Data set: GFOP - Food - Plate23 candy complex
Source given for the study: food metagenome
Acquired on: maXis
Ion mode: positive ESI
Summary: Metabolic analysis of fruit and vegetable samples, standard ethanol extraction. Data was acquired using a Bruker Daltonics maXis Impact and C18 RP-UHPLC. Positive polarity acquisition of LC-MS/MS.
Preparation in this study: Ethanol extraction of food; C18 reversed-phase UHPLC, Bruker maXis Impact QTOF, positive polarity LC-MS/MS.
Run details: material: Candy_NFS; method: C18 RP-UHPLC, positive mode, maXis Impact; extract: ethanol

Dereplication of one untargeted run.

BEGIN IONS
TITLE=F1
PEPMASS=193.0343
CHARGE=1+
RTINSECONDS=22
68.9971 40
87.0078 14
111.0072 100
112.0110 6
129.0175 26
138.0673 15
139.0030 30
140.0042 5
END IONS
Putatively Citric acid (C6H8O7, [M+H]+): O=C(O)CC(O)(CC(=O)O)C(=O)O.
Peaks: m/z 68.9971 C3HO2+; m/z 87.0078 C3H3O3+; m/z 111.0072 C5H3O3+; m/z 129.0175 C5H5O4+

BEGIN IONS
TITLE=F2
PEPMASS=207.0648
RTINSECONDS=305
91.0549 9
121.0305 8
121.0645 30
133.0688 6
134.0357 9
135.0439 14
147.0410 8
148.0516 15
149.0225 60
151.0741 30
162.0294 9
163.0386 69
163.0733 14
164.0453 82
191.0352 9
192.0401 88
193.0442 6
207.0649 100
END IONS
Unknown.

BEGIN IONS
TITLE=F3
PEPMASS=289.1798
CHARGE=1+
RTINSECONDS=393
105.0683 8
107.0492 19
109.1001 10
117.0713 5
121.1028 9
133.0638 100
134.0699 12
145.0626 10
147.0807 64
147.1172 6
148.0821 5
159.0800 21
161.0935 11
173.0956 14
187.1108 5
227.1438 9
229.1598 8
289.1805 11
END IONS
The ion is C18H25O3+. Confidence 0.98.
Possible structures for C18H24O3 [M+H]+ (probability): COC(=O)C1(C)CCCC2(C)c3cc(O)ccc3CCC12 16%; Estriol, CC12CCC3c4ccc(O)cc4CCC3C1CC(O)C2O 15%; COC(=O)C1(C)CCC2c3ccc(O)cc3CCC2C1C 8%; COC(=O)C1(C)CCCC2(C)c3cc(OC)ccc3CC12 3%; COC(=O)C1(C)CCCC2(C)c3ccc(O)cc3CCC12 3%; none of these 55%
Peaks: m/z 107.0492 C7H7O+; m/z 109.1001 C8H13+; m/z 133.0638 C9H9O+; m/z 147.0807 C10H11O+; m/z 147.1172 C11H15+; m/z 159.0800 C11H11O+; m/z 173.0956 C12H13O+; m/z 187.1108 C13H15O+; m/z 227.1438 C16H19O+; m/z 289.1805 precursor

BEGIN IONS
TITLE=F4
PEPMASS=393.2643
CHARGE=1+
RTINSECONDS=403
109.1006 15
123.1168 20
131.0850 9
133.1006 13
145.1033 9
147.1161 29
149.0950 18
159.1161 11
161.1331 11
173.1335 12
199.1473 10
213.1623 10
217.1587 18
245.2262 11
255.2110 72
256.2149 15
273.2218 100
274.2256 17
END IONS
Likely formula C23H36O5 ([M+H]+, ion C23H37O5+). Confidence 0.96.
Peaks: m/z 109.1006 C8H13+; m/z 123.1168 C9H15+; m/z 131.0850 C10H11+; m/z 133.1006 C10H13+; m/z 147.1161 C11H15+; m/z 149.0950 C10H13O+; m/z 159.1161 C12H15+; m/z 161.1331 C12H17+; m/z 199.1473 C15H19+; m/z 213.1623 C16H21+; m/z 217.1587 C15H21O+; m/z 245.2262 C18H29+; m/z 255.2110 C19H27+; m/z 273.2218 C19H29O+

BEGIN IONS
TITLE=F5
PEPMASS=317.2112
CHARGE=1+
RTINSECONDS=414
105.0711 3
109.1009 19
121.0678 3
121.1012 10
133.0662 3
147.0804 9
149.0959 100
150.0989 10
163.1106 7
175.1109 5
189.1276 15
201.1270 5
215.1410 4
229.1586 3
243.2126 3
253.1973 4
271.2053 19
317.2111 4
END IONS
Likely formula C20H28O3 ([M+H]+, ion C20H29O3+). Likely class: Prenol lipids. Confidence 0.97.
Possible structures for C20H28O3 [M+H]+ (probability): CC(C)C1C=CC2=C(CCC3C(C)(C(=O)O)CCCC23C)C1=O 44%; C=CC1(C)CC2CCC3C(C)(C(=O)O)CCCC3(C)C2=CC1=O 13%; CC(C)C1=CC2=CCC3C(C)(C(=O)O)CCCC3(C)C2CC1=O 11%; C=C1C(=O)C23CCC1CC2C1(C)CCCC(C)(C(=O)O)C1CC3 7%; CC1=CC23CCC4C(C)(C(=O)O)CCCC4(C)C2CC1C(=O)C3 4%; none of these 21%
Peaks: m/z 109.1009 C8H13+; m/z 121.1012 C9H13+; m/z 147.0804 C10H11O+; m/z 149.0959 C10H13O+; m/z 163.1106 C11H15O+; m/z 175.1109 C12H15O+; m/z 189.1276 C13H17O+; m/z 201.1270 C14H17O+; m/z 271.2053 C19H27O+; m/z 317.2111 precursor

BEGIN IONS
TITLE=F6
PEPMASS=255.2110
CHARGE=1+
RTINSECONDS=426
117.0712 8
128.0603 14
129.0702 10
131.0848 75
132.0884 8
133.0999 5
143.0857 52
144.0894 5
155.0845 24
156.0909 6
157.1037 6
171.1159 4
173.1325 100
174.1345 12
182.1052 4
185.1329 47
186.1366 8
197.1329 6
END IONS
The ion is C19H27+. Confidence 0.99.
Possible structures (probability): 18-Norabieta-8,11,13-trien-4-ol, CC(C)c1ccc2c(c1)CCC1C(C)(O)CCCC21C as [M+H-H2O]+ 16%; CC1=CCCC2(C)c3ccc(C(C)C)cc3CCC12 as [M+H]+ (in silico) 6%; CC1=CCC2(C)c3ccc(C(C)C)cc3CCC2C1 as [M+H]+ 4%; none of these 74%
Peaks: m/z 129.0702 C10H9+; m/z 131.0848 C10H11+; m/z 143.0857 C11H11+; m/z 155.0845 C12H11+; m/z 171.1159 C13H15+; m/z 173.1325 C13H17+; m/z 185.1329 C14H17+; m/z 197.1329 C15H17+

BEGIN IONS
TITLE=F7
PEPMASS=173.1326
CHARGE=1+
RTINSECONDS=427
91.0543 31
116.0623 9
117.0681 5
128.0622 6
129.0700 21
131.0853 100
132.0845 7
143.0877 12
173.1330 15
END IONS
The ion is C13H17+. Confidence 1.00.
Peaks: m/z 91.0543 C7H7+; m/z 129.0700 C10H9+; m/z 131.0853 C10H11+; m/z 173.1330 precursor

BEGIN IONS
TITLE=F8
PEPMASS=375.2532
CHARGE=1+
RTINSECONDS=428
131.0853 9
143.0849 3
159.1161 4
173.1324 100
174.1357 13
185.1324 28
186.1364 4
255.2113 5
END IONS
Likely formula C23H34O4 ([M+H]+, ion C23H35O4+). Likely class: Prenol lipids. Confidence 0.99.
Possible structures for C23H34O4 [M+H]+ (probability): CC(C)c1ccc2c(c1)CCC1C(C)(C(=O)OC(CO)CO)CCCC21C 30%; CC(C)c1ccc2c(c1)CCC1C(C)(C(=O)OCC(O)CO)CCCC21C 30%; none of these 40%
Peaks: m/z 131.0853 C10H11+; m/z 173.1324 C13H17+; m/z 185.1324 C14H17+; m/z 255.2113 C19H27+

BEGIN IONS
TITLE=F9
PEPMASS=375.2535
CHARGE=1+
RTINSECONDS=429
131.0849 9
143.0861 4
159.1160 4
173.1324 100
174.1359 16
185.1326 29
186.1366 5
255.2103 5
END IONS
Likely formula C23H34O4 ([M+H]+, ion C23H35O4+). Likely class: Prenol lipids. Confidence 0.99.
Possible structures for C23H34O4 [M+H]+ (probability): CC(C)c1ccc2c(c1)CCC1C(C)(C(=O)OC(CO)CO)CCCC21C 30%; CC(C)c1ccc2c(c1)CCC1C(C)(C(=O)OCC(O)CO)CCCC21C 30%; none of these 40%
Peaks: m/z 131.0849 C10H11+; m/z 143.0861 C11H11+; m/z 173.1324 C13H17+; m/z 185.1326 C14H17+; m/z 255.2103 C19H27+

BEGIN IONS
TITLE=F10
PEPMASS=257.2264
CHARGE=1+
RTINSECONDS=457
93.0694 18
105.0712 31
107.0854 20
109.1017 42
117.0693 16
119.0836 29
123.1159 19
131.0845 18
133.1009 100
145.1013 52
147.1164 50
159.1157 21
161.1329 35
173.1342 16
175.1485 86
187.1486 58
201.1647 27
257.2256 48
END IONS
The ion is C19H29+. Confidence 0.99.
Peaks: m/z 93.0694 C7H9+; m/z 107.0854 C8H11+; m/z 109.1017 C8H13+; m/z 117.0693 C9H9+; m/z 123.1159 C9H15+; m/z 131.0845 C10H11+; m/z 133.1009 C10H13+; m/z 145.1013 C11H13+; m/z 147.1164 C11H15+; m/z 159.1157 C12H15+; m/z 161.1329 C12H17+; m/z 175.1485 C13H19+; m/z 187.1486 C14H19+; m/z 257.2256 precursor

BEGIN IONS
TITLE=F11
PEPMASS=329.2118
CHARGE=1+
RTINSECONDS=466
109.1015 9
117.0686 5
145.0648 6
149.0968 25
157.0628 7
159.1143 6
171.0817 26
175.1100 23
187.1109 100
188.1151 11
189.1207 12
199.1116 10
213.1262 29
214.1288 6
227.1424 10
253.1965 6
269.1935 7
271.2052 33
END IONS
Likely formula C21H28O3 ([M+H]+, ion C21H29O3+). Likely class: Prenol lipids. Confidence 0.90.
Possible structures for C21H28O3 [M+H]+ (probability): methyl 7-oxodehydroabietate, COC(=O)C1(C)CCCC2(C)c3ccc(C(C)C)cc3C(=O)CC12 49%; COC(=O)C1(C)CCCC2(C)c3cc(O)c(C(C)C)cc3C=CC12 10%; C=C(C)c1cc(O)cc2c1CCC1C(C)(C(=O)OC)CCCC21C 8%; none of these 33%
Peaks: m/z 109.1015 C8H13+; m/z 145.0648 C10H9O+; m/z 149.0968 C10H13O+; m/z 187.1109 C13H15O+; m/z 199.1116 C14H15O+; m/z 213.1262 C15H17O+; m/z 227.1424 C16H19O+; m/z 271.2052 C19H27O+

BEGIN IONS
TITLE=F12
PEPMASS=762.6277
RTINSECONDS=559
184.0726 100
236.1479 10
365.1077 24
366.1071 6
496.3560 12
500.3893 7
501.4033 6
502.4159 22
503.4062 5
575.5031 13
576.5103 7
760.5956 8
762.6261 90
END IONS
Unknown.

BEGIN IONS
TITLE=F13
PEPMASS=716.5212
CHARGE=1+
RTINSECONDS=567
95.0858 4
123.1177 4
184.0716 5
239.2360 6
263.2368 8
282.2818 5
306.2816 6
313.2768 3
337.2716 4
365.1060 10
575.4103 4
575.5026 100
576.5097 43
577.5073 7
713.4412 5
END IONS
phosphatidylethanolamine; PE 34:2; C39H74NO8P; [M+H]+.
Peaks: m/z 239.2360 C16H31O+; m/z 263.2368 C18H31O+; m/z 337.2716 C21H37O3+; m/z 575.5026 C37H67O4+; m/z 576.5097 C33H71NO4P+

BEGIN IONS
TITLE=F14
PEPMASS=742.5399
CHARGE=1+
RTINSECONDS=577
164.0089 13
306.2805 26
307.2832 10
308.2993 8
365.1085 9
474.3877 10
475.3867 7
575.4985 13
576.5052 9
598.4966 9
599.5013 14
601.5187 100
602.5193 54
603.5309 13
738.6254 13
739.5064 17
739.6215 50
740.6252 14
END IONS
Fragments are those of a phosphatidylethanolamine. Mass fits PE 36:3, C41H76NO8P, as [M+H]+.
Peaks: m/z 306.2805 C20H36NO+; m/z 598.4966 C35H69NO4P+; m/z 599.5013 C39H67O4+; m/z 601.5187 C39H69O4+; m/z 603.5309 C39H71O4+

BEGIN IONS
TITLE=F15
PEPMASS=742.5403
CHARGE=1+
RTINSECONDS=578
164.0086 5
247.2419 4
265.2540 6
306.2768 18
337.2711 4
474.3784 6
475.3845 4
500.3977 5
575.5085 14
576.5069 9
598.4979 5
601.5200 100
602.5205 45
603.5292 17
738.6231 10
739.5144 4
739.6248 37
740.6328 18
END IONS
Fragments are those of a phosphatidylethanolamine. Mass fits PE 36:3, C41H76NO8P, as [M+H]+. Sum composition; the individual chains are not resolved.
Peaks: m/z 247.2419 C18H31+; m/z 306.2768 C20H36NO+; m/z 337.2711 C21H37O3+; m/z 598.4979 C35H69NO4P+; m/z 601.5200 C39H69O4+

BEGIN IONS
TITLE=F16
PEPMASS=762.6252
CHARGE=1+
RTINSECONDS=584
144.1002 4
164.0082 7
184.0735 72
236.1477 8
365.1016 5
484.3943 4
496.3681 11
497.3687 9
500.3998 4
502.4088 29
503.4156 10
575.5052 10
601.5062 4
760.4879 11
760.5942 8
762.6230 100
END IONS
DGTS or DGTA betaine lipid; DGTS 36:3; C46H83NO7; [M+H]+.
Peaks: m/z 236.1477 C10H22NO5+; m/z 497.3687 C28H51NO6+•; m/z 502.4088 C28H56NO6+; m/z 575.5052 C37H67O4+; m/z 762.6230 precursor

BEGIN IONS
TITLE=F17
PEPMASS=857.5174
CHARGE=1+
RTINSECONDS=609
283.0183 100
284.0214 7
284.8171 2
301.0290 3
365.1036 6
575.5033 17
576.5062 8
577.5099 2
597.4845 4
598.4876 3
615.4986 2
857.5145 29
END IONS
Likely formula C43H79O13P ([M+Na]+, ion C43H79NaO13P+). Likely class: Glycerophospholipids. Confidence 0.99.
Peaks: m/z 283.0183 C6H13NaO9P+; m/z 857.5145 precursor
